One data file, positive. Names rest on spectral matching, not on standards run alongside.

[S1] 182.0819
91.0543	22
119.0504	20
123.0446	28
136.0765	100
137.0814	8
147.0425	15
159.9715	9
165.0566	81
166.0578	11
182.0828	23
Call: The precursor loses CH2O2 (formic acid (or H2O + CO)) to 136.0765. Characteristic ions: 136.0765 tyrosine immonium. [M+H]+, C9H11NO3, NC(Cc1ccc(O)cc1)C(=O)O, Tyrosine [level 2]. (Carboxylic acids and derivatives). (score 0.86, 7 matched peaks). RT = 0.5 min

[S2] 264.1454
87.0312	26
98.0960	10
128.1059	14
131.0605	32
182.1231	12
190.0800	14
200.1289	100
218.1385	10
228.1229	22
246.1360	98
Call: Main product ions: 246.1360 C11H20NO5+, 200.1289 C10H18NO3+. Ion formula C11H22NO6+; adduct and structure open. Class: Carboxylic acids and derivatives. Estimated probability 0.92. RT = 1.1 min

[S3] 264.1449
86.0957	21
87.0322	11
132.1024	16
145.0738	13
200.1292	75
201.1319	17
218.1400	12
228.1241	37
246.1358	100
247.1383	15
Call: Assigned ions: 246.1358 C11H20NO5+, 200.1292 C10H18NO3+. C11H22NO6+; most likely C11H21NO6 as [M+H]+. No structure assigned. Class: Carboxylic acids and derivatives. Estimated probability 0.95. RT = 0.5 min.
Structure candidates for C11H21NO6 [M+H]+, most likely first: CC(C)CC(NCC(=O)C(O)C(O)CO)C(=O)O (0.19); CC(C)CC(NCC1(O)OCC(O)C1O)C(=O)O (in silico) (0.11); CCC(C)C(NCC(=O)C(O)C(O)CO)C(=O)O (0.04); none of these (0.66)

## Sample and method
Sample origin: Homo sapiens
MS platform: maXis
Clinical group: rotavirus vaccine non-responder
Cesarean delivery: No
Treatment: antibiotic use: <1 week
Material: stool
Extract: 90% ethanol
Title: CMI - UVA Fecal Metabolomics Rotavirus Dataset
